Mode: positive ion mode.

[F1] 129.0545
1) 101.0234;999 (C4H5O3+ loss of C2H4)
2) 73.0287;497 (C3H5O2+ loss of C3H4O)
3) 55.0184;261 (C3H3O+ loss of C3H6O2)
4) 83.0857;39
5) 119.0339;32
6) 55.0548;30
7) 69.0702;28
8) 102.0268;28
9) 56.9653;25
Annotation: The ion is C6H9O3+. Retention time: 1.6 min.

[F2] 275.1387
1) 275.1384;999 (C15H19N2O3+ precursor)
2) 202.0863;364 (C12H12NO2+ loss of C3H7NO)
3) 180.1019;339 (C10H14NO2+ loss of C5H5NO)
4) 159.0918;315 (C10H11N2+ loss of C5H8O3)
5) 138.0550;236 (C7H8NO2+ loss of C8H11NO)
6) 108.0444;226 (C6H6NO+ loss of C9H13NO2)
7) 134.0964;206 (C9H12N+ loss of C6H7NO3)
8) 184.0758;168 (C12H10NO+ loss of C3H9NO2)
9) 201.1387;144 (C13H17N2+ loss of C2H2O3)
10) 229.1336;124 (C14H17N2O+ loss of CH2O2)
11) 122.0964;96 (C8H12N+ loss of C7H7NO3)
12) 257.1280;86 (C15H17N2O2+ loss of H2O)
13) 162.0912;79 (C10H12NO+ loss of C5H7NO2)
14) 130.0650;52 (C9H8N+ loss of C6H11NO3)
15) 143.1068;51 (C8H15O2+ loss of C7H4N2O)
16) 70.0655;50 (C4H8N+)
17) 86.0965;46 (C5H12N+ loss of C10H7NO3)
18) 152.1072;46 (C9H14NO+ loss of C6H5NO2)
19) 120.0810;44 (C8H10N+ loss of C7H9NO3)
20) 256.1082;40
21) 188.0703;40 (C11H10NO2+ loss of C4H9NO)
22) 94.0649;38 (C6H8N+ loss of C9H11NO3)
Annotation: C15H19N2O3+ fits the precursor and fragments; [M+H]+ of C15H18N2O3. Structure not assigned. Retention time: 1.6 min.

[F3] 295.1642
1) 136.0758;999 (C8H10NO+ loss of C7H13NO3)
2) 295.1651;588 (C15H23N2O4+ precursor)
3) 86.0965;133 (C5H12N+)
4) 161.1073;102
5) 96.0444;72
6) 135.0440;64
7) 84.0809;64 (C5H10N+)
8) 72.0811;62 (C4H10N+)
9) 119.0493;52 (C8H7O+ loss of C7H16N2O3)
10) 116.0705;46
11) 277.1214;41
12) 70.0655;40 (C4H8N+)
13) 91.0543;40 (C7H7+)
14) 121.0649;33 (C8H9O+ loss of C7H14N2O3)
15) 206.1174;28
16) 130.0864;28 (C6H12NO2+ loss of C9H11NO2)
17) 120.0807;22 (C8H10N+ loss of C7H13NO4)
18) 249.1587;22 (C14H21N2O2+ loss of CH2O2)
19) 132.1019;22 (C6H14NO2+ loss of C9H9NO2)
20) 107.0491;22
21) 137.0792;21
Annotation: Tentative: H-Tyr-Leu-OH (C15H22N2O4, [M+H]+), CC(C)CC(NC(=O)C(N)Cc1ccc(O)cc1)C(=O)O, or a close isomer. Could also be H-Tyr-Ile-OH (CCC(C)C(NC(=O)C(N)Cc1ccc(O)cc1)C(=O)O). Compound class: Organic acids and derivatives > Carboxylic acids and derivatives. Retention time: 1.6 min.

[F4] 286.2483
1) 128.1070;999 (C7H14NO+ loss of C8H18N2O)
2) 286.2484;635 (C15H32N3O2+ precursor)
3) 116.0706;102 (C5H10NO2+ loss of C10H22N2)
4) 142.1227;82 (C8H16NO+ loss of C7H16N2O)
5) 86.0965;56 (C5H12N+)
6) 70.0654;48 (C4H8N+)
7) 100.0757;35
8) 72.0811;32
9) 143.1178;29
10) 254.0893;28
11) 253.0862;25
12) 269.2213;25
13) 129.1104;24
Annotation: C15H32N3O2+; most likely C15H31N3O2 as [M+H]+. No structure assigned. Retention time: 1.7 min.
Chance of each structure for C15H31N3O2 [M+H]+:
- CCCC(=O)NCCCCNCCCNC(=O)CCC (in silico): 0.09
- CC(C)C(=O)NCCCCNCCCNC(=O)C(C)C (in silico): 0.06
- other: 0.85

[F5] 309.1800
1) 309.1805;999 (C16H25N2O4+ precursor)
2) 84.0809;395 (C5H10N+)
3) 130.0864;276 (C6H12NO2+ loss of C10H13NO2)
4) 86.0966;270 (C5H12N+)
5) 70.0655;235 (C4H8N+)
6) 206.1175;140 (C12H16NO2+ loss of C4H9NO2)
7) 72.0811;140 (C4H10N+)
8) 116.0706;135 (C5H10NO2+ loss of C11H15NO2)
9) 179.1180;106 (C10H15N2O+ loss of C6H10O3)
10) 292.1550;98 (C16H22NO4+ loss of NH3)
11) 291.1343;92
12) 146.0267;83
13) 107.0494;81 (C7H7O+)
14) 96.0444;76 (C5H6NO+)
15) 95.0492;72 (C6H7O+)
16) 208.0282;69
17) 85.0648;66 (C5H9O+)
18) 291.1709;65 (C16H23N2O3+ loss of H2O)
19) 218.0814;60
20) 112.0872;58
21) 177.0543;57 (C10H9O3+ loss of C6H16N2O)
22) 180.1017;54 (C10H14NO2+ loss of C6H11NO2)
Annotation: Best ion formula, uncertain: C16H25N2O4+. Retention time: 1.7 min.

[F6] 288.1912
1) 129.1022;999 (C6H13N2O+ loss of C7H13NO3)
2) 86.0965;634 (C5H12N+)
3) 143.1179;533 (C7H15N2O+ loss of C6H11NO3)
4) 72.0811;452 (C4H10N+)
5) 128.1070;330 (C7H14NO+ loss of C6H12N2O3)
6) 157.0973;228 (C7H13N2O2+ loss of C6H13NO2)
7) 132.1019;220 (C6H14NO2+ loss of C7H12N2O2)
8) 123.0441;214 (C7H7O2+ loss of C6H19N3O2)
9) 271.1662;196 (C13H23N2O4+ loss of NH3)
10) 70.0655;179 (C4H8N+)
11) 225.1603;160 (C12H21N2O2+ loss of CH5NO2)
12) 130.1226;129 (C7H16NO+ loss of C6H10N2O3)
13) 171.1127;122 (C8H15N2O2+ loss of C5H11NO2)
14) 113.0710;85 (C5H9N2O+ loss of C8H17NO3)
15) 84.0809;77 (C5H10N+)
16) 185.0808;64 (C9H13O4+ loss of C4H13N3)
17) 139.0390;62 (C7H7O3+ loss of C6H19N3O)
18) 75.0556;59 (C2H7N2O+)
19) 116.0706;58 (C5H10NO2+ loss of C8H16N2O2)
20) 118.0862;55 (C5H12NO2+ loss of C8H14N2O2)
21) 120.0808;49 (C8H10N+ loss of C5H16N2O4)
22) 140.1069;47 (C8H14NO+ loss of C5H12N2O3)
Annotation: C13H26N3O4+; most likely C13H25N3O4 as [M+H]+. No structure assigned. Retention time: 1.7 min.

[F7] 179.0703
1) 147.0441;999 (C9H7O2+ loss of CH4O)
2) 119.0492;963 (C8H7O+ loss of C2H4O2)
3) 58.0656;287
4) 91.0543;234 (C7H7+ loss of C3H4O3)
5) 160.0757;160
6) 133.1012;147
7) 179.0705;133 (C10H11O3+ precursor)
8) 119.0857;114
9) 120.0524;110
10) 105.0699;79 (C8H9+ loss of C2H2O3)
11) 137.0960;75
12) 56.9653;73
13) 121.0648;72 (C8H9O+ loss of C2H2O2)
14) 134.0602;70
15) 161.0961;60
16) 137.0600;60 (C8H9O2+ loss of C2H2O)
17) 150.0913;54
18) 161.0597;51 (C10H9O2+ loss of H2O)
19) 132.0807;50
20) 133.0647;47 (C9H9O+ loss of CH2O2)
21) 95.0493;45 (C6H7O+ loss of C4H4O2)
22) 55.0184;44 (C3H3O+ loss of C7H8O2)
Annotation: The ion is C10H11O3+. Class: Cinnamic acids and derivatives. Retention time: 1.7 min.

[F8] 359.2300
1) 86.0966;999 (C5H12N+)
2) 118.0863;767 (C5H12NO2+)
3) 72.0811;754 (C4H10N+)
4) 196.1445;571 (C10H18N3O+ loss of C6H13NO4)
5) 197.1285;520 (C10H17N2O2+ loss of C6H14N2O3)
6) 132.1019;427 (C6H14NO2+)
7) 183.1129;390 (C9H15N2O2+ loss of C7H16N2O3)
8) 341.2188;366 (C16H29N4O4+ loss of H2O)
9) 182.1292;265 (C9H16N3O+ loss of C7H15NO4)
10) 84.0445;239 (C4H6NO+)
11) 116.0706;207 (C5H10NO2+)
12) 83.0605;197 (C4H7N2+)
13) 214.1553;193 (C10H20N3O2+ loss of C6H11NO3)
14) 224.1401;190 (C11H18N3O2+ loss of C5H13NO3)
15) 201.1233;169 (C9H17N2O3+ loss of C7H14N2O2)
16) 70.0654;139 (C4H8N+)
17) 129.0657;133 (C5H9N2O2+)
18) 215.1394;132 (C10H19N2O3+ loss of C6H12N2O2)
19) 242.1498;115 (C11H20N3O3+ loss of C5H11NO2)
20) 156.0811;110 (C11H10N+)
21) 200.1401;99 (C9H18N3O2+ loss of C7H13NO3)
22) 101.0710;96 (C4H9N2O+)
Annotation: C16H31N4O5+; most likely C16H30N4O5 as [M+H]+. No structure assigned. Retention time: 1.7 min.
Chance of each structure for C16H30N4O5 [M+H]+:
- Gln-Leu-Val, CC(C)CC(NC(=O)C(N)CCC(N)=O)C(=O)NC(C(=O)O)C(C)C: 0.12
- Gln-Ile-Val, CCC(C)C(NC(=O)C(N)CCC(N)=O)C(=O)NC(C(=O)O)C(C)C: 0.08
- other: 0.80

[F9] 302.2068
1) 143.1179;999 (C7H15N2O+ loss of C7H13NO3)
2) 72.0811;696 (C4H10N+)
3) 86.0965;520 (C5H12N+)
4) 137.0597;497 (C8H9O2+ loss of C6H19N3O2)
5) 171.1129;341 (C8H15N2O2+ loss of C6H13NO2)
6) 157.1337;314 (C8H17N2O+ loss of C6H11NO3)
7) 285.1228;258
8) 195.0917;132
9) 132.1019;104 (C6H14NO2+ loss of C8H14N2O2)
10) 185.1287;103 (C9H17N2O2+ loss of C5H11NO2)
11) 144.1021;61 (C7H14NO2+ loss of C7H14N2O2)
12) 70.0655;39
13) 95.0492;37
14) 84.0809;32
15) 231.1704;32
16) 267.1213;30
17) 144.1212;27
18) 120.0807;26
19) 99.0441;26
20) 111.0439;25
21) 55.0548;25
22) 271.0958;25
Annotation: C14H28N3O4+; most likely C14H27N3O4 as [M+H]+. No structure assigned. Retention time: 1.8 min.
Chance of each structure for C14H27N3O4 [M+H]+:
- Ala-Val-Ile, CCC(C)C(NC(=O)C(NC(=O)C(C)N)C(C)C)C(=O)O: 0.17
- Ala-Val-Leu, CC(C)CC(NC(=O)C(NC(=O)C(C)N)C(C)C)C(=O)O: 0.12
- other: 0.71

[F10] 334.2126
1) 204.1019;999 (C12H14NO2+ loss of C6H14N2O)
2) 334.2126;793 (C18H28N3O3+ precursor)
3) 147.0441;570 (C9H7O2+ loss of C9H21N3O)
4) 86.0966;370 (C5H12N+)
5) 317.1859;347 (C18H25N2O3+ loss of NH3)
6) 188.1757;327 (C9H22N3O+ loss of C9H6O2)
7) 157.1337;229 (C8H17N2O+ loss of C10H11NO2)
8) 70.0654;216 (C4H8N+)
9) 116.0706;160 (C5H10NO2+)
10) 72.0810;118 (C4H10N+)
11) 120.0808;118 (C8H10N+)
12) 114.0914;97 (C6H12NO+)
13) 84.0809;91 (C5H10N+)
14) 188.0709;76 (C11H10NO2+ loss of C7H18N2O)
15) 171.1493;70 (C9H19N2O+ loss of C9H9NO2)
16) 155.0700;68 (C8H11O3+ loss of C10H17N3)
17) 123.0441;65 (C7H7O2+)
18) 185.1284;65 (C9H17N2O2+ loss of C9H11NO)
19) 150.0571;62
20) 137.0599;59 (C8H9O2+ loss of C10H19N3O)
21) 167.0705;53 (C9H11O3+ loss of C9H17N3)
22) 205.1063;53
Annotation: C18H28N3O3+; most likely C18H27N3O3 as [M+H]+. No structure assigned. Retention time: 1.9 min.
Chance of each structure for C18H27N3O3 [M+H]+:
- CC(=O)NCCCCNCCCNC(=O)C=Cc1ccc(O)cc1 (in silico): 0.12
- CC(=O)NCCCNCCCCNC(=O)C=Cc1ccc(O)cc1 (in silico): 0.08
- other: 0.80

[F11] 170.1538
1) 126.1277;999 (C8H16N+ loss of C2H4O)
2) 170.1540;985 (C10H20NO+ precursor)
3) 142.1591;616 (C9H20N+ loss of CO)
4) 123.0804;531
5) 95.0855;504 (C7H11+ loss of C3H9NO)
6) 70.0655;383 (C4H8N+ loss of C6H12O)
7) 86.0602;257 (C4H8NO+ loss of C6H12)
8) 69.0702;210 (C5H9+ loss of C5H11NO)
9) 58.0656;209 (C3H8N+ loss of C7H12O)
10) 81.0701;209 (C6H9+ loss of C4H11NO)
11) 152.1434;203 (C10H18N+ loss of H2O)
12) 79.0544;199 (C6H7+ loss of C4H13NO)
13) 107.0855;183 (C8H11+ loss of C2H9NO)
14) 93.0699;172 (C7H9+ loss of C3H11NO)
15) 125.0961;147 (C8H13O+ loss of C2H7N)
16) 55.0548;141 (C4H7+ loss of C6H13NO)
17) 84.0809;138 (C5H10N+ loss of C5H10O)
18) 67.0546;136 (C5H7+ loss of C5H13NO)
19) 151.0754;132
20) 124.0838;126
21) 153.0911;122
22) 111.0804;111 (C7H11O+ loss of C3H9N)
Annotation: The ion is C10H20NO+. Retention time: 2.0 min.

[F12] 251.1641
1) 251.1653;999 (C15H23O3+ precursor)
2) 233.1531;607 (C15H21O2+ loss of H2O)
3) 133.1012;571
4) 95.0856;547 (C7H11+ loss of C8H12O3)
5) 81.0701;489 (C6H9+ loss of C9H14O3)
6) 107.0492;486
7) 107.0856;472 (C8H11+ loss of C7H12O3)
8) 205.1588;451 (C14H21O+ loss of CH2O2)
9) 173.1327;417 (C13H17+ loss of C2H6O3)
10) 93.0699;411 (C7H9+ loss of C8H14O3)
11) 145.1011;341 (C11H13+ loss of C4H10O3)
12) 132.0479;330
13) 104.0342;329
14) 105.0699;316 (C8H9+ loss of C7H14O3)
15) 147.1168;307 (C11H15+ loss of C4H8O3)
16) 193.1219;303 (C12H17O2+ loss of C3H6O)
17) 119.0856;284 (C9H11+ loss of C6H12O3)
18) 109.1012;274 (C8H13+ loss of C7H10O3)
19) 187.1481;249 (C14H19+ loss of CH2O2 + H2O)
20) 215.1432;247 (C15H19O+ loss of 2 H2O)
21) 95.0492;247 (C6H7O+ loss of C9H16O2)
22) 175.1117;241 (C12H15O+ loss of C3H8O2)
Annotation: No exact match. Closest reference: Dihydroartemisinin, CC1CCC2C(C)C(O)OC3OC4(C)CCC1C32OO4 ([M+H-2H2O]+ 249.1485), shifted by +2.0157 (+H2). That gives C15H23O3+. Treat the relationship as a lead only. Retention time: 2.0 min.

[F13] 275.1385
1) 70.0655;999 (C4H8N+)
2) 275.1392;263 (C15H19N2O3+ precursor)
3) 202.0863;110 (C12H12NO2+ loss of C3H7NO)
4) 159.0918;91 (C10H11N2+ loss of C5H8O3)
5) 184.0759;54 (C12H10NO+ loss of C3H9NO2)
6) 132.0809;36
7) 188.0705;31
8) 223.1327;24
9) 86.0966;23
10) 241.1433;22
11) 84.0809;21
12) 178.0863;20
Annotation: C15H19N2O3+; most likely C15H18N2O3 as [M+H]+. No structure assigned. Class: Carboxylic acids and derivatives. Retention time: 2.0 min.

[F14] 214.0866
1) 168.0809;999 (C12H10N+ loss of CH2O2)
2) 154.0652;447 (C11H8N+ loss of C2H4O2)
3) 124.0758;245
4) 214.0863;229 (C13H12NO2+ precursor)
5) 138.0913;174
6) 178.1225;158
7) 179.1067;123
8) 105.0700;110 (C8H9+ loss of C5H3NO2)
9) 153.0911;105
10) 150.1279;104
11) 196.1332;101
12) 169.0872;96
13) 196.0759;87 (C13H10NO+ loss of H2O)
14) 167.0711;77
15) 95.0855;76
16) 172.0756;73 (C11H10NO+ loss of C2H2O)
17) 125.0597;70 (C7H9O2+ loss of C6H3N)
18) 133.1012;59
19) 107.0855;58
20) 170.0967;54 (C12H12N+ loss of CO2)
21) 81.0700;53
22) 137.0962;51
Annotation: Best ion formula, uncertain: C13H12NO2+. Retention time: 2.0 min.

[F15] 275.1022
1) 202.0862;999 (C12H12NO2+ loss of C2H3NO2)
2) 159.0918;872 (C10H11N2+ loss of C4H4O4)
3) 184.0757;429 (C12H10NO+ loss of C2H5NO3)
4) 70.0655;387 (C4H8N+)
5) 130.0651;130 (C9H8N+ loss of C5H7NO4)
6) 275.1025;128 (C14H15N2O4+ precursor)
7) 156.0809;104 (C11H10N+ loss of C3H5NO4)
8) 188.0706;92 (C11H10NO2+ loss of C3H5NO2)
9) 258.0760;87 (C14H12NO4+ loss of NH3)
10) 240.0656;77 (C14H10NO3+ loss of H2O + NH3)
11) 168.0808;74 (C12H10N+ loss of C2H5NO4)
12) 74.0239;72 (C2H4NO2+)
13) 229.0975;63 (C13H13N2O2+ loss of CH2O2)
14) 203.0898;54
15) 118.0651;53 (C8H8N+ loss of C6H7NO4)
16) 86.0966;52
17) 160.0956;42
18) 212.0707;41 (C13H10NO2+ loss of CH5NO2)
19) 223.1328;34
20) 99.0441;33
21) 185.1080;32
22) 229.1337;28
Annotation: Formula only (level 4): C14H14N2O4, [M+H]+. Retention time: 2.0 min.

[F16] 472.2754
1) 89.0597;999 (C4H9O2+)
2) 133.0859;552
3) 87.0441;441 (C4H7O2+)
4) 99.0440;419 (C5H7O2+)
5) 455.2485;382 (C20H39O11+ loss of NH3)
6) 111.0440;323 (C6H7O2+)
7) 155.0702;257 (C8H11O3+)
8) 69.0338;185 (C4H5O+)
9) 83.0492;118 (C5H7O+)
10) 125.0597;110 (C7H9O2+)
11) 131.0703;97 (C6H11O3+)
12) 86.0965;88
13) 177.1120;87 (C8H17O4+)
14) 261.1328;75
15) 305.1589;74
16) 129.1021;69
17) 151.0965;69 (C6H15O4+)
18) 70.0654;67
19) 129.0549;62 (C6H9O3+)
20) 107.0702;61 (C4H11O3+)
21) 243.1222;61 (C12H19O5+)
22) 95.0491;59 (C6H7O+)
Annotation: C20H42NO11+; most likely C20H38O11 as [M+NH4]+. No structure assigned. Retention time: 2.1 min.
Chance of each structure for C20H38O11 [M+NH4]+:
- OCCOCCOCCOCCOC1COC2C(OCCOCCOCCO)COC12 (in silico): 0.12
- OCCOCCOCCOCCOC=COC=COCCOCCOCCOCCO (in silico): 0.03
- other: 0.85

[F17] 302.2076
1) 143.1180;999 (C7H15N2O+ loss of C7H13NO3)
2) 86.0965;789 (C5H12N+)
3) 171.1129;222 (C8H15N2O2+ loss of C6H13NO2)
4) 132.1019;162 (C6H14NO2+ loss of C8H14N2O2)
5) 75.0555;83 (C2H7N2O+)
6) 267.1226;76
7) 137.0598;63 (C8H9O2+ loss of C6H19N3O2)
8) 70.0654;55 (C4H8N+)
9) 189.1237;35
10) 116.0706;34
11) 249.1120;34
12) 99.0441;33
13) 69.0703;30
14) 302.2038;28
15) 161.0598;28
16) 221.0809;28
17) 84.0809;27
18) 284.1373;24
19) 144.1214;22
20) 125.0597;22
21) 249.1487;21
Annotation: C14H28N3O4+; most likely C14H27N3O4 as [M+H]+. No structure assigned. Retention time: 2.2 min.
Chance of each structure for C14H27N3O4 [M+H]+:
- Gly-Ile-Ile, CCC(C)C(NC(=O)C(NC(=O)CN)C(C)CC)C(=O)O: 0.17
- Gly-Leu-Ile, CCC(C)C(NC(=O)C(CC(C)C)NC(=O)CN)C(=O)O: 0.05
- Gly-Ile-Leu, CCC(C)C(NC(=O)CN)C(=O)NC(CC(C)C)C(=O)O: 0.04
- other: 0.74

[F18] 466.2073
1) 203.0703;999 (C12H11O3+)
2) 161.0598;462 (C10H9O2+)
3) 221.0810;420 (C12H13O4+)
4) 167.0704;364 (C9H11O3+)
5) 149.0598;225 (C9H9O2+)
6) 209.0809;221 (C11H13O4+)
7) 191.0703;216 (C11H11O3+)
8) 357.1335;213 (C20H21O6+ loss of C3H11NO3)
9) 233.0809;148 (C13H13O4+)
10) 192.0779;140 (C11H12O3+•)
11) 177.0548;140 (C10H9O3+)
12) 195.0651;101 (C10H11O4+)
13) 180.0781;93
14) 179.0704;83 (C10H11O3+)
15) 181.0860;66 (C10H13O3+)
16) 355.1174;63 (C20H19O6+ loss of C3H13NO3)
17) 86.0966;58
18) 375.1436;56 (C20H23O7+ loss of C3H9NO2)
19) 387.1443;52 (C21H23O7+ loss of C2H9NO2)
20) 175.0753;49 (C11H11O2+)
21) 121.0648;44 (C8H9O+)
22) 315.1227;44 (C18H19O5+ loss of C5H13NO4)
Annotation: C23H32NO9+; most likely C23H28O9 as [M+NH4]+. No structure assigned. Retention time: 2.3 min.

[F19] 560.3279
1) 89.0598;999 (C4H9O2+)
2) 133.0859;570
3) 87.0442;367 (C4H7O2+)
4) 99.0441;347 (C5H7O2+)
5) 155.0703;211 (C8H11O3+)
6) 111.0441;206 (C6H7O2+)
7) 69.0338;140 (C4H5O+)
8) 177.1122;107 (C8H17O4+)
9) 125.0597;96 (C7H9O2+)
10) 83.0493;95 (C5H7O+)
11) 543.3008;89 (C24H47O13+ loss of NH3)
12) 137.0597;72 (C8H9O2+)
13) 173.0809;65 (C8H13O4+)
14) 131.0703;58 (C6H11O3+)
15) 73.0287;51 (C3H5O2+)
16) 305.1593;48 (C14H25O7+)
17) 129.0546;43 (C6H9O3+)
18) 95.0492;42 (C6H7O+)
19) 199.0964;42 (C10H15O4+)
20) 195.1227;38
21) 151.0964;38
22) 107.0704;38
Annotation: C24H50NO13+; most likely C24H46O13 as [M+NH4]+. No structure assigned. Retention time: 2.3 min.

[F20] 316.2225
1) 86.0965;999 (C5H12N+)
2) 157.1337;926 (C8H17N2O+ loss of C7H13NO3)
3) 185.1284;283 (C9H17N2O2+ loss of C6H13NO2)
4) 132.1019;81 (C6H14NO2+ loss of C9H16N2O2)
5) 211.0753;73
6) 279.1372;72
7) 245.1856;50 (C12H25N2O3+ loss of C3H5NO)
8) 84.0809;47 (C5H10N+)
9) 280.1404;43
10) 158.1374;34
11) 212.0788;30
12) 137.0598;28
13) 225.0910;28
14) 70.0654;26
15) 87.0997;25
16) 237.0906;23
17) 151.0757;22
18) 99.0440;21
19) 155.1066;21
20) 141.0909;20
21) 123.0441;20
Annotation: C15H30N3O4+; most likely C15H29N3O4 as [M+H]+. No structure assigned. Retention time: 2.3 min.
Chance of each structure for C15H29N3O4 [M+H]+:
- Ala-Ile-Ile, CCC(C)C(NC(=O)C(NC(=O)C(C)N)C(C)CC)C(=O)O: 0.08
- Ala-Ile-Leu, CCC(C)C(NC(=O)C(C)N)C(=O)NC(CC(C)C)C(=O)O: 0.06
- Ala-Leu-Ile, CCC(C)C(NC(=O)C(CC(C)C)NC(=O)C(C)N)C(=O)O: 0.05
- Ala-Leu-Leu, CC(C)CC(NC(=O)C(CC(C)C)NC(=O)C(C)N)C(=O)O: 0.03
- other: 0.78

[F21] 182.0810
1) 164.0707;999 (C9H10NO2+ loss of H2O)
2) 136.0758;853 (C8H10NO+ loss of CH2O2)
3) 123.0441;203 (C7H7O2+ loss of C2H5NO)
4) 95.0492;159 (C6H7O+ loss of C3H5NO2)
5) 155.0704;59 (C8H11O3+ loss of HCN)
6) 121.1013;48
7) 113.9638;48
8) 93.0700;43 (C7H9+ loss of C2H3NO3)
9) 140.0468;39
10) 123.0805;35
11) 125.0598;31
12) 165.0741;31
13) 182.0803;29 (C9H12NO3+ precursor)
14) 150.0620;27
15) 131.9744;26
16) 99.0441;25
17) 135.0808;23
18) 140.0704;23
19) 165.0910;23
20) 95.0856;22
21) 171.0653;22
22) 119.0855;22
Annotation: The ion is C9H12NO3+. Retention time: 2.4 min.

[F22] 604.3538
1) 89.0598;999 (C4H9O2+)
2) 133.0860;561
3) 87.0442;351 (C4H7O2+)
4) 99.0441;340 (C5H7O2+)
5) 155.0704;194 (C8H11O3+)
6) 111.0441;187 (C6H7O2+)
7) 69.0338;131 (C4H5O+)
8) 177.1122;120 (C8H17O4+)
9) 125.0598;89 (C7H9O2+)
10) 83.0493;75 (C5H7O+)
11) 173.0810;70 (C8H13O4+)
12) 73.0287;57 (C3H5O2+)
13) 131.0704;57 (C6H11O3+)
14) 587.3273;50 (C26H51O14+ loss of NH3)
15) 137.0598;40 (C8H9O2+)
16) 199.0966;39
17) 95.0492;38
18) 129.0547;36
19) 305.1592;33
20) 447.3469;33
21) 195.1227;32
22) 73.0651;32
Annotation: C26H54NO14+; most likely C26H50O14 as [M+NH4]+. No structure assigned. Retention time: 2.4 min.

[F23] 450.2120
1) 209.0810;999 (C11H13O4+)
2) 149.0599;321 (C9H9O2+)
3) 177.0547;292 (C10H9O3+)
4) 167.0341;265 (C8H7O4+)
5) 181.0860;249 (C10H13O3+)
6) 153.0910;133 (C9H13O2+)
7) 147.0441;113 (C9H7O2+)
8) 121.0649;107 (C8H9O+)
9) 93.0336;106 (C6H5O+)
10) 319.0810;85 (C16H15O7+ loss of C7H17NO)
11) 165.0549;68 (C9H9O3+)
12) 137.0597;59 (C8H9O2+)
13) 70.0655;56
14) 125.0597;55 (C7H9O2+)
15) 86.0966;54
16) 123.0441;52 (C7H7O2+)
17) 210.0846;42
18) 151.0750;40 (C9H11O2+)
19) 106.0414;40
20) 161.0598;37
21) 120.0810;32
22) 203.0701;32
Annotation: C23H32NO8+; most likely C23H28O8 as [M+NH4]+. No structure assigned. Retention time: 2.4 min.

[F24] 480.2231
1) 209.0809;999 (C11H13O4+)
2) 149.0598;377 (C9H9O2+)
3) 177.0547;346 (C10H9O3+)
4) 181.0859;294 (C10H13O3+)
5) 153.0910;136 (C9H13O2+)
6) 121.0648;127 (C8H9O+)
7) 93.0335;113 (C6H5O+)
8) 125.0597;67 (C7H9O2+)
9) 106.0414;63
10) 210.0858;55
11) 167.0703;28
12) 191.0701;27
13) 151.0755;24
14) 163.0390;24
15) 93.0699;21
Annotation: C24H34NO9+; most likely C24H30O9 as [M+NH4]+. No structure assigned. Retention time: 2.4 min.

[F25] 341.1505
1) 137.0599;999 (C8H9O2+)
2) 188.0707;570 (C11H10NO2+ loss of C8H11NO2)
3) 130.0653;510 (C9H8N+)
4) 205.0975;272 (C11H13N2O2+ loss of C8H8O2)
5) 126.0915;190
6) 324.1228;181 (C19H18NO4+ loss of NH3)
7) 341.1518;137 (C19H21N2O4+ precursor)
8) 264.1016;102 (C17H14NO2+ loss of C2H7NO2)
9) 146.0602;86 (C9H8NO+ loss of C10H13NO3)
10) 134.0964;78
11) 86.0966;63
12) 144.0810;62 (C10H10N+ loss of C9H11NO4)
13) 84.0810;60
14) 83.0857;60
15) 70.0655;59
16) 200.0706;57
17) 136.0758;56
18) 116.0707;50
19) 164.0706;46
20) 114.0551;45
21) 278.1170;44 (C18H16NO2+ loss of CH5NO2)
22) 123.0804;43
Annotation: Level 3: C19H20N2O4 | [M+H]+ | COc1cc(CNC(Cc2c[nH]c3ccccc23)C(=O)O)ccc1O or isomer. Retention time: 2.4 min.

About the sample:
Sample origin: Homo sapiens
Acquired on: Q Exactive
Extract: ethanol-water (9:1)
Clinical group: healthy
Material: feces
Method: C18 positive ESI, Q Exactive
Project: Amerindians UrbanizationGradient
Keywords: feces, urine, skin, urban
